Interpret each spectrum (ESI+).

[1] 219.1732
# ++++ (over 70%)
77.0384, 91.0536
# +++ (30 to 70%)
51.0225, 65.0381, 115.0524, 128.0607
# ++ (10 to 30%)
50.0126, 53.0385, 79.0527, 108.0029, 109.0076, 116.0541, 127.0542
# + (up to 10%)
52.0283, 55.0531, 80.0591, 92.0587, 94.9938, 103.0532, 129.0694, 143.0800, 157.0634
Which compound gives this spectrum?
The ion is C15H23O+. Observed at 1.7 min.
Annotated peaks: 115.0524 C9H7+ (loss of C6H16O) | 103.0532 C8H7+ (loss of C7H16O) | 91.0536 C7H7+ (loss of C8H16O) | 79.0527 C6H7+ (loss of C9H16O) | 77.0384 C6H5+ (loss of C9H18O) | 65.0381 C5H5+ (loss of C10H18O) | 55.0531 C4H7+ (loss of C11H16O) | 53.0385 C4H5+ (loss of C11H18O) | 51.0225 C4H3+ (loss of C11H20O)

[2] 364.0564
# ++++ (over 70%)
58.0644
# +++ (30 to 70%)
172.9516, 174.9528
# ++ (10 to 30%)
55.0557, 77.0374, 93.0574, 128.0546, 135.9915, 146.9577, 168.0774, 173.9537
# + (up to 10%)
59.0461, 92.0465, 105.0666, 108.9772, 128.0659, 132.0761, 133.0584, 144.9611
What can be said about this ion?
C15H17Cl2N3NaO2+; most likely C15H17Cl2N3O2 as [M+Na]+. No structure assigned. This ion alone may not settle the call. Observed at 1.8 min.
Annotated peaks: 172.9516 C5H4Cl2NaO+ (loss of C10H13N3O) | 132.0761 C4H10N3O2+ | 58.0644 C3H8N+

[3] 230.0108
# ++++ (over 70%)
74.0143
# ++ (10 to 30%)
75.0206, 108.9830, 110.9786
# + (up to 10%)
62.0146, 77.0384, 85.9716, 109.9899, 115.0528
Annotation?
Unknown. Observed at 1.8 min.

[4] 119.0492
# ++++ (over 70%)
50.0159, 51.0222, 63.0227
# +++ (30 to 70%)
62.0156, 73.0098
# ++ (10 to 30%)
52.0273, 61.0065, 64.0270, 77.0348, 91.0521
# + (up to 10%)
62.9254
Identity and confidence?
The ion is C8H7O+. Observed at 2.2 min.
Annotated peaks: 63.0227 C5H3+ (loss of C3H4O) | 51.0222 C4H3+ (loss of C4H4O)

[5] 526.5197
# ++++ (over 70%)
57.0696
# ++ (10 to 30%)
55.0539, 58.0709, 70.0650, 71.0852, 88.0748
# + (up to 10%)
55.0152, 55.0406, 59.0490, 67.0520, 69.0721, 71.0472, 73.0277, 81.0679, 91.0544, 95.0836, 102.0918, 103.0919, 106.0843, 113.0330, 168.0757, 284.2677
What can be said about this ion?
The ion is C33H68NO3+. Observed at 2.3 min.
Annotated peaks: 71.0852 C5H11+ | 59.0490 C3H7O+ | 57.0696 C4H9+ | 55.0539 C4H7+

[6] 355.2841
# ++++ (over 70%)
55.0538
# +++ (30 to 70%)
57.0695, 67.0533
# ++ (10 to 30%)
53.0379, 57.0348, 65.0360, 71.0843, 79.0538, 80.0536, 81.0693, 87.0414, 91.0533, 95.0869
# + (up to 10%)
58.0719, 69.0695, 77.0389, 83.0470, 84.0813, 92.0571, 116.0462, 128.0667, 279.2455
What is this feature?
The ion is C21H39O4+. Observed at 2.4 min.
Annotated peaks: 91.0533 C7H7+ | 81.0693 C6H9+ | 79.0538 C6H7+ | 77.0389 C6H5+ | 71.0843 C5H11+ | 69.0695 C5H9+ | 67.0533 C5H7+ | 57.0695 C4H9+ | 57.0348 C3H5O+ | 55.0538 C4H7+ | 53.0379 C4H5+

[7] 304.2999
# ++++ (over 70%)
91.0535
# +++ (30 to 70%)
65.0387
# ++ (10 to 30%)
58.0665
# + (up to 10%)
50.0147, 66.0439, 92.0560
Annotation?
[M]+ of C21H38N: Benzododecinium, CCCCCCCCCCCC[N+](C)(C)Cc1ccccc1, or an isomer much like it. Likely class: Benzene and substituted derivatives. Observed at 2.5 min.
Ranked candidates for C21H38N [M]+: 90% Benzododecinium, CCCCCCCCCCCC[N+](C)(C)Cc1ccccc1 | 10% none of these
Annotated peaks: 91.0535 C7H7+ | 65.0387 C5H5+ | 58.0665 C3H8N+

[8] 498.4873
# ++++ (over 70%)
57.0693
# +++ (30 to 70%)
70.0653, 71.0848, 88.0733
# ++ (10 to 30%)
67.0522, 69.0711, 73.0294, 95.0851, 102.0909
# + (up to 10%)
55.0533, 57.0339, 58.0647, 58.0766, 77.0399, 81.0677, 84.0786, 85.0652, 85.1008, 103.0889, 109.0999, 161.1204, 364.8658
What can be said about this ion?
The ion is C31H64NO3+. Observed at 2.7 min.
Annotated peaks: 95.0851 C7H11+ | 85.1008 C6H13+ | 77.0399 C6H5+ | 73.0294 C3H5O2+ | 71.0848 C5H11+ | 69.0711 C5H9+ | 57.0693 C4H9+ | 55.0533 C4H7+

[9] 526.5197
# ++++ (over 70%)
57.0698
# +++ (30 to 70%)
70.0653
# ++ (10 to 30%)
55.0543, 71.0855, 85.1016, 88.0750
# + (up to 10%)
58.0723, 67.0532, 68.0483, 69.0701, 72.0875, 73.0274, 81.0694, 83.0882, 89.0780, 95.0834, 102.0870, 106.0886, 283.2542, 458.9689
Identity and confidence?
The ion is C33H68NO3+. Observed at 2.7 min.
Annotated peaks: 85.1016 C6H13+ | 81.0694 C6H9+ | 73.0274 C3H5O2+ | 71.0855 C5H11+ | 69.0701 C5H9+ | 57.0698 C4H9+ | 55.0543 C4H7+

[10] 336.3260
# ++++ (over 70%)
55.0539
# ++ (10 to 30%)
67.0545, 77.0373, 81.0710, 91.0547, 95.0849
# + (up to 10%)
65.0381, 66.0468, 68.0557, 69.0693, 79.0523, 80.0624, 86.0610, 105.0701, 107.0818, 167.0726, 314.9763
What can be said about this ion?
The ion is C22H42NO+. Observed at 2.8 min.
Annotated peaks: 95.0849 C7H11+ | 91.0547 C7H7+ | 81.0710 C6H9+ | 79.0523 C6H7+ | 77.0373 C6H5+ | 69.0693 C5H9+ | 67.0545 C5H7+ | 65.0381 C5H5+ | 55.0539 C4H7+

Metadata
Species: Antarctic bacteria
MS platform: Agilent QTOF
Sample: medium: ES
Study: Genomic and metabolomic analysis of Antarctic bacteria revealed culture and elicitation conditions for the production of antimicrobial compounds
Tags: Metabolome, Antarctic, Bacteria
